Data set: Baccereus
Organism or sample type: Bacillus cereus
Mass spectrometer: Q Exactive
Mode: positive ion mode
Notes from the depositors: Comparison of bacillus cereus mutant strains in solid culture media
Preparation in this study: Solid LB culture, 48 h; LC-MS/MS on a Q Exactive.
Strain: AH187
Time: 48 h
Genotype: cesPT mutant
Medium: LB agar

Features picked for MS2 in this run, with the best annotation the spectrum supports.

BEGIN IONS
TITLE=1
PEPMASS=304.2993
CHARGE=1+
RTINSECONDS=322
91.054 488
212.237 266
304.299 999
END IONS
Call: [M]+ of C21H38N: Benzododecinium, CCCCCCCCCCCC[N+](C)(C)Cc1ccccc1, or an isomer much like it. Class: Benzene and substituted derivatives. Estimated probability 0.96.
Structure candidates for C21H38N [M]+, most likely first: 0.49 Benzododecinium, CCCCCCCCCCCC[N+](C)(C)Cc1ccccc1 | 0.51 something else
Peak formulas, by exact mass: m/z 91.054 C7H7+ | m/z 212.237 C14H30N+ (C7H8 lost) | m/z 304.299 C21H38N+ (precursor)

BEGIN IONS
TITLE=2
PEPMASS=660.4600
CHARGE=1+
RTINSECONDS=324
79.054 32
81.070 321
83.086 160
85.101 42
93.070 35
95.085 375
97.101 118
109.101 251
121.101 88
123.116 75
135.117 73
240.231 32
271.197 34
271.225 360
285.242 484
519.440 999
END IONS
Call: Level 3: PE 30:2 | C35H66NO8P | [M+H]+.
Peak formulas, by exact mass: m/z 81.070 C6H9+ | m/z 83.086 C6H11+ | m/z 85.101 C6H13+ | m/z 95.085 C7H11+ | m/z 97.101 C7H13+ | m/z 109.101 C8H13+ | m/z 121.101 C9H13+ | m/z 123.116 C9H15+ | m/z 135.117 C10H15+ | m/z 271.225 C16H31O3+ | m/z 285.242 C17H33O3+ | m/z 519.440 C33H59O4+

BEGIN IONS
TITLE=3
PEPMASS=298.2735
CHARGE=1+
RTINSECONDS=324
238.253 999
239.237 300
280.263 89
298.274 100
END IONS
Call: Ion C18H36NO2+, likely [M+H]+ of C18H35NO2; structure open. Estimated probability 0.71.
Peak formulas, by exact mass: m/z 238.253 C16H32N+ (C2H4O2 lost) | m/z 239.237 C16H31O+ (C2H5NO lost) | m/z 280.263 C18H34NO+ (H2O lost) | m/z 298.274 C18H36NO2+ (precursor)

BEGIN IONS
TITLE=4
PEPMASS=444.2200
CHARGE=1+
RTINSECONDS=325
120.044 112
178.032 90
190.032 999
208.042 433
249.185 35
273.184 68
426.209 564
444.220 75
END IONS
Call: Ion C25H34NO4S+, likely [M+H]+ of C25H33NO4S; structure open. Estimated probability 0.97.
Peak formulas, by exact mass: m/z 120.044 C7H6NO+ | m/z 178.032 C9H8NOS+ | m/z 190.032 C10H8NOS+ | m/z 208.042 C10H10NO2S+ | m/z 273.184 C18H25O2+ | m/z 426.209 C25H32NO3S+ (H2O lost) | m/z 444.220 C25H34NO4S+ (precursor)

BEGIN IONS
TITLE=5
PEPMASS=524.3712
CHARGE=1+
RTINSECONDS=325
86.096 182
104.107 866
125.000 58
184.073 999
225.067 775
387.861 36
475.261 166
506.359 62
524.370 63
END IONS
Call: Lipid: LPC 18:0 (C26H54NO7P, [M+H]+).
Peak formulas, by exact mass: m/z 86.096 C5H12N+ | m/z 104.107 C5H14NO+ | m/z 125.000 C2H6O4P+ | m/z 184.073 C5H15NO4P+ | m/z 225.067 C11H14O3P+ | m/z 506.359 C26H53NO6P+ (H2O lost) | m/z 524.370 C26H55NO7P+ (precursor)

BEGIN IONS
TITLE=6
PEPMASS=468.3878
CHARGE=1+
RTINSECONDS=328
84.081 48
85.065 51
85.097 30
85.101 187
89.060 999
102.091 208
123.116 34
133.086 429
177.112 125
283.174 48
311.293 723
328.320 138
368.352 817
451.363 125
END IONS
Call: Ion formula C24H54NO7+; adduct and structure open. Class: Organooxygen compounds. Estimated probability 0.98.
Peak formulas, by exact mass: m/z 85.065 C5H9O+ | m/z 85.101 C6H13+ | m/z 283.174 C12H27O7+ | m/z 368.352 C23H46NO2+ | m/z 451.363 C24H51O7+ (NH3 lost)

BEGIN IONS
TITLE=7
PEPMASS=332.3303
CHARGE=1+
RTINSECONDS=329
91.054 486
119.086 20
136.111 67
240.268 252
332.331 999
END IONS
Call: Ion formula C23H42N+; adduct and structure open. Class: Benzene and substituted derivatives. Estimated probability 1.00.
Peak formulas, by exact mass: m/z 91.054 C7H7+ | m/z 119.086 C9H11+ | m/z 136.111 C9H14N+ | m/z 240.268 C16H34N+ (C7H8 lost) | m/z 332.331 C23H42N+ (precursor)

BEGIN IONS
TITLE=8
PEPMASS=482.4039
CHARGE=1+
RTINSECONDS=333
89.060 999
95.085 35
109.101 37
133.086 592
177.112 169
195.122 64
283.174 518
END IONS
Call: Ion C25H56NO7+, likely [M+NH4]+ of C25H52O7; structure open. Estimated probability 0.92.
Structure candidates for C25H52O7 [M+NH4]+, most likely first: 0.28 CCCCCCCCCCCCCOCCOCCOCCOCCOCCOCCO | 0.06 CCCCCCCCCCCC(C)OCCOCCOCCOCCOCCOCCO (in silico) | 0.66 something else
Peak formulas, by exact mass: m/z 195.122 C8H19O5+ | m/z 283.174 C12H27O7+

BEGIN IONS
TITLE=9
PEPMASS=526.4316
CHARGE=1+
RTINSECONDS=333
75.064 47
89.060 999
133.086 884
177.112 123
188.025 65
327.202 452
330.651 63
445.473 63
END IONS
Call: Ion C27H60NO8+, likely [M+NH4]+ of C27H56O8; structure open. Estimated probability 0.98.
Structure candidates for C27H56O8 [M+NH4]+, most likely first: 0.19 CCCCCCCCCCCCCOCCOCCOCCOCCOCCOCCOCCO | 0.10 CCCCCCCCCCCC(C)OCCOCCOCCOCCOCCOCCOCCO (in silico) | 0.71 something else
Peak formulas, by exact mass: m/z 327.202 C14H31O8+

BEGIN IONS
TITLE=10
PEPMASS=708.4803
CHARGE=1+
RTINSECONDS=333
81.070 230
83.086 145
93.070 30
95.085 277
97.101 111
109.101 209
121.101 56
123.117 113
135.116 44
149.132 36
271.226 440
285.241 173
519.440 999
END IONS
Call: Lipid: PG 30:2 (C36H67O10P, [M+NH4]+).
Peak formulas, by exact mass: m/z 81.070 C6H9+ | m/z 83.086 C6H11+ | m/z 95.085 C7H11+ | m/z 97.101 C7H13+ | m/z 109.101 C8H13+ | m/z 121.101 C9H13+ | m/z 123.117 C9H15+ | m/z 135.116 C10H15+ | m/z 271.226 C16H31O3+ | m/z 285.241 C17H33O3+ | m/z 519.440 C33H59O4+

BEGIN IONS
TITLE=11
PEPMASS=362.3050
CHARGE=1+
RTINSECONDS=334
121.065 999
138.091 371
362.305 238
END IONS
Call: Ion formula C23H40NO2+; adduct and structure open. Class: Phenols. Estimated probability 1.00.
Peak formulas, by exact mass: m/z 121.065 C8H9O+ | m/z 138.091 C8H12NO+ | m/z 362.305 C23H40NO2+ (precursor)

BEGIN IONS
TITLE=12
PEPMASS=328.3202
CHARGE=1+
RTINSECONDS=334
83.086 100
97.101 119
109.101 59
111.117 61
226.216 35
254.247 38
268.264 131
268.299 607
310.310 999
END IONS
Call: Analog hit: N-(10-hydroxy-10-methylundecyl)acetamide | CC(=O)NCCCCCCCCCC(C)(C)O | [M+H]+ | delta +84.0939 | +C6H12. Ion C20H42NO2+, neutral C20H41NO2. The scaffold is a hypothesis.
Peak formulas, by exact mass: m/z 83.086 C6H11+ | m/z 97.101 C7H13+ | m/z 111.117 C8H15+ | m/z 226.216 C14H28NO+ | m/z 254.247 C16H32NO+ (C4H10O lost) | m/z 268.264 C17H34NO+ (C3H8O lost) | m/z 268.299 C18H38N+ (C2H4O2 lost) | m/z 310.310 C20H40NO+ (H2O lost)

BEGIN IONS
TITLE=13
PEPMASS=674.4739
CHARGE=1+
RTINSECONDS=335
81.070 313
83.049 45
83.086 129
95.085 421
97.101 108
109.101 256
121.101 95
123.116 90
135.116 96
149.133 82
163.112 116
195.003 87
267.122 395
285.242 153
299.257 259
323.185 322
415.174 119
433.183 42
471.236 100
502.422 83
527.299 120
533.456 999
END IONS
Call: Level 3: PE 31:2 | C36H68NO8P | [M+H]+.
Peak formulas, by exact mass: m/z 81.070 C6H9+ | m/z 83.049 C5H7O+ | m/z 83.086 C6H11+ | m/z 95.085 C7H11+ | m/z 97.101 C7H13+ | m/z 109.101 C8H13+ | m/z 121.101 C9H13+ | m/z 123.116 C9H15+ | m/z 135.116 C10H15+ | m/z 149.133 C11H17+ | m/z 163.112 C11H15O+ | m/z 267.122 C14H19O5+ | m/z 285.242 C17H33O3+ | m/z 299.257 C18H35O3+ | m/z 323.185 C18H27O5+ | m/z 533.456 C34H61O4+

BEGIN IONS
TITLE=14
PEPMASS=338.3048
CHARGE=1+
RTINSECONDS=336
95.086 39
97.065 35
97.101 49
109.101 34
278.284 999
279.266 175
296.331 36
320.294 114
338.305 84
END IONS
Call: Ion formula C21H40NO2+; adduct and structure open. Estimated probability 1.00.
Peak formulas, by exact mass: m/z 97.101 C7H13+ | m/z 278.284 C19H36N+ (C2H4O2 lost) | m/z 279.266 C19H35O+ (C2H5NO lost) | m/z 320.294 C21H38NO+ (H2O lost) | m/z 338.305 C21H40NO2+ (precursor)

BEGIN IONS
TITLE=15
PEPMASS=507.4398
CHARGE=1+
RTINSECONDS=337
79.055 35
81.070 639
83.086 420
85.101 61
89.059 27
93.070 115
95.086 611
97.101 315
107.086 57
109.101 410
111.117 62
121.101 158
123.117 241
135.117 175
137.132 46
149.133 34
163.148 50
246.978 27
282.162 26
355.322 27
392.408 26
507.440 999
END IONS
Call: Ion C32H59O4+, likely [M+H-H2O]+ of C32H60O5; structure open. Class: Glycerolipids. Estimated probability 0.93.
Peak formulas, by exact mass: m/z 79.055 C6H7+ | m/z 81.070 C6H9+ | m/z 83.086 C6H11+ | m/z 85.101 C6H13+ | m/z 93.070 C7H9+ | m/z 95.086 C7H11+ | m/z 97.101 C7H13+ | m/z 107.086 C8H11+ | m/z 109.101 C8H13+ | m/z 111.117 C8H15+ | m/z 121.101 C9H13+ | m/z 123.117 C9H15+ | m/z 135.117 C10H15+ | m/z 137.132 C10H17+ | m/z 149.133 C11H17+ | m/z 163.148 C12H19+ | m/z 507.440 C32H59O4+ (precursor)

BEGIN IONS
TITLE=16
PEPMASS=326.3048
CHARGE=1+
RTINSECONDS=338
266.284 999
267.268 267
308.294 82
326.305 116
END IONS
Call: Ion C20H40NO2+, likely [M+H]+ of C20H39NO2; structure open. Estimated probability 0.89.
Peak formulas, by exact mass: m/z 266.284 C18H36N+ (C2H4O2 lost) | m/z 267.268 C18H35O+ (C2H5NO lost) | m/z 308.294 C20H38NO+ (H2O lost) | m/z 326.305 C20H40NO2+ (precursor)

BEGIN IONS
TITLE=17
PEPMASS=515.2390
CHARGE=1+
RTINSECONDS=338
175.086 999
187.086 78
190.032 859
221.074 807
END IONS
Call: Unknown.

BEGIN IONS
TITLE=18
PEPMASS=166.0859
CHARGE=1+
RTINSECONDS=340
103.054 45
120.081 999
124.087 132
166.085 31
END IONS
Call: Best structure, with high confidence: Phenylalanine, NC(Cc1ccccc1)C(=O)O (C9H11NO2, [M+H]+). Class: Carboxylic acids and derivatives. Estimated probability 0.93.
Structure candidates for C9H11NO2 [M+H]+, most likely first: 0.93 Phenylalanine, NC(Cc1ccccc1)C(=O)O | 0.07 something else
Peak formulas, by exact mass: m/z 103.054 C8H7+ (CH5NO2 lost) | m/z 120.081 C8H10N+ phenylalanine immonium | m/z 166.085 C9H12NO2+ (precursor)

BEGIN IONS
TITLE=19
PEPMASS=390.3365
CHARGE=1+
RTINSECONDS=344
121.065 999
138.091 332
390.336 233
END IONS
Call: Ion C25H44NO2+, likely [M+H]+ of C25H43NO2; structure open. Class: Phenols. Estimated probability 0.99.
Peak formulas, by exact mass: m/z 121.065 C8H9O+ | m/z 138.091 C8H12NO+ | m/z 390.336 C25H44NO2+ (precursor)

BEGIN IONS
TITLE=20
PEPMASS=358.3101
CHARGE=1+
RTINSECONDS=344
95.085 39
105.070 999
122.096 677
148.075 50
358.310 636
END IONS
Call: Ion C24H40NO+, likely [M+H]+ of C24H39NO; structure open. Estimated probability 0.97.
Peak formulas, by exact mass: m/z 105.070 C8H9+ | m/z 122.096 C8H12N+ | m/z 148.075 C9H10NO+ | m/z 358.310 C24H40NO+ (precursor)

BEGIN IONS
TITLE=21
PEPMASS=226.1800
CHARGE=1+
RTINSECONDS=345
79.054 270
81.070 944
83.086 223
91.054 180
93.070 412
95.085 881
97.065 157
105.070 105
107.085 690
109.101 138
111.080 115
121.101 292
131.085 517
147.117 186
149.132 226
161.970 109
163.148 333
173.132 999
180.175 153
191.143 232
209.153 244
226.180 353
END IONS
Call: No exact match. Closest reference: Brassylic acid, O=C(O)CCCCCCCCCCCC(=O)O ([M+H-H2O]+ 227.1642), shifted by -0.9840 (+HN -O). Ion formula C13H24NO2+. Suggests O replaced by NH (such as acid to amide). Treat the relationship as a lead only.
Peak formulas, by exact mass: m/z 79.054 C6H7+ | m/z 81.070 C6H9+ | m/z 83.086 C6H11+ | m/z 91.054 C7H7+ | m/z 93.070 C7H9+ | m/z 95.085 C7H11+ | m/z 97.065 C6H9O+ | m/z 105.070 C8H9+ | m/z 107.085 C8H11+ | m/z 109.101 C8H13+ | m/z 111.080 C7H11O+ | m/z 121.101 C9H13+ | m/z 131.085 C10H11+ (C3H13NO2 lost) | m/z 147.117 C11H15+ (C2H9NO2 lost) | m/z 149.132 C11H17+ (C2H7NO2 lost) | m/z 163.148 C12H19+ (CH5NO2 lost) | m/z 173.132 C13H17+ (2 H2O + NH3 lost) | m/z 180.175 C12H22N+ (CH2O2 lost) | m/z 191.143 C13H19O+ (H2O + NH3 lost) | m/z 209.153 C13H21O2+ (NH3 lost) | m/z 226.180 C13H24NO2+ (precursor)

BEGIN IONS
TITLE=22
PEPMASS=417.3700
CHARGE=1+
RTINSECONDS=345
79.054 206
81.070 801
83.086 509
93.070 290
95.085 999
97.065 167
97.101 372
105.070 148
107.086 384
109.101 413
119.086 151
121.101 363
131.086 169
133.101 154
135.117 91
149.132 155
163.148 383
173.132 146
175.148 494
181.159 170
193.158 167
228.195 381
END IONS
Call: Best formula C28H48O2 as [M+H]+; not identified further.
Peak formulas, by exact mass: m/z 79.054 C6H7+ | m/z 81.070 C6H9+ | m/z 83.086 C6H11+ | m/z 93.070 C7H9+ | m/z 95.085 C7H11+ | m/z 97.065 C6H9O+ | m/z 97.101 C7H13+ | m/z 105.070 C8H9+ | m/z 107.086 C8H11+ | m/z 109.101 C8H13+ | m/z 119.086 C9H11+ | m/z 121.101 C9H13+ | m/z 131.086 C10H11+ | m/z 133.101 C10H13+ | m/z 135.117 C10H15+ | m/z 149.132 C11H17+ | m/z 163.148 C12H19+ | m/z 173.132 C13H17+ | m/z 175.148 C13H19+ | m/z 181.159 C12H21O+ | m/z 193.158 C13H21O+

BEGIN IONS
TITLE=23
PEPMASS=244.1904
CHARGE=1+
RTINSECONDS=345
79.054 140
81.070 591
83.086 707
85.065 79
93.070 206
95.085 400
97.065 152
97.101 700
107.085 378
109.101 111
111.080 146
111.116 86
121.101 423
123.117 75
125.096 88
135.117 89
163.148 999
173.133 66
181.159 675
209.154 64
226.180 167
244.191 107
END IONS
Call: Ion formula C13H26NO3+; adduct and structure open. Estimated probability 1.00.
Peak formulas, by exact mass: m/z 79.054 C6H7+ | m/z 81.070 C6H9+ | m/z 83.086 C6H11+ | m/z 85.065 C5H9O+ | m/z 93.070 C7H9+ | m/z 95.085 C7H11+ | m/z 97.065 C6H9O+ | m/z 97.101 C7H13+ | m/z 107.085 C8H11+ | m/z 109.101 C8H13+ | m/z 111.080 C7H11O+ | m/z 111.116 C8H15+ | m/z 121.101 C9H13+ | m/z 123.117 C9H15+ | m/z 125.096 C8H13O+ | m/z 135.117 C10H15+ | m/z 163.148 C12H19+ (CH7NO3 lost) | m/z 173.133 C13H17+ (H9NO3 lost) | m/z 181.159 C12H21O+ (CH5NO2 lost) | m/z 209.154 C13H21O2+ (H2O + NH3 lost) | m/z 226.180 C13H24NO2+ (H2O lost) | m/z 244.191 C13H26NO3+ (precursor)

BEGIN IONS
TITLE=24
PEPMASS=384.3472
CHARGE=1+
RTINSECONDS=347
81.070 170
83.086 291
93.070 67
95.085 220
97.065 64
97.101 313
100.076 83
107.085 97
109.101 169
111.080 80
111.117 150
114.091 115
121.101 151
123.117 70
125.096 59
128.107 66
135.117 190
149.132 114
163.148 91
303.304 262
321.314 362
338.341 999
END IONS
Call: Ion C23H46NO3+, likely [M+H]+ of C23H45NO3; structure open. Estimated probability 0.98.
Structure candidates for C23H45NO3 [M+H]+, most likely first: 0.14 23-amino-23-oxotricosanoic acid, NC(=O)CCCCCCCCCCCCCCCCCCCCCC(=O)O | 0.86 something else
Peak formulas, by exact mass: m/z 81.070 C6H9+ | m/z 83.086 C6H11+ | m/z 93.070 C7H9+ | m/z 95.085 C7H11+ | m/z 97.065 C6H9O+ | m/z 97.101 C7H13+ | m/z 100.076 C5H10NO+ | m/z 107.085 C8H11+ | m/z 109.101 C8H13+ | m/z 111.080 C7H11O+ | m/z 111.117 C8H15+ | m/z 114.091 C6H12NO+ | m/z 121.101 C9H13+ | m/z 123.117 C9H15+ | m/z 125.096 C8H13O+ | m/z 128.107 C7H14NO+ | m/z 135.117 C10H15+ | m/z 149.132 C11H17+ | m/z 163.148 C12H19+ | m/z 303.304 C22H39+ (CH7NO3 lost) | m/z 321.314 C22H41O+ (CH5NO2 lost) | m/z 338.341 C22H44NO+ (CH2O2 lost)

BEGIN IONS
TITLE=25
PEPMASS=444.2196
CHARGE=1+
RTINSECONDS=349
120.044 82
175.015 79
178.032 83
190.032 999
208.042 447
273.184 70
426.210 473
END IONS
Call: Ion C25H34NO4S+, likely [M+H]+ of C25H33NO4S; structure open. Estimated probability 0.97.
Peak formulas, by exact mass: m/z 120.044 C7H6NO+ | m/z 178.032 C9H8NOS+ | m/z 190.032 C10H8NOS+ | m/z 208.042 C10H10NO2S+ | m/z 273.184 C18H25O2+ | m/z 426.210 C25H32NO3S+ (H2O lost)
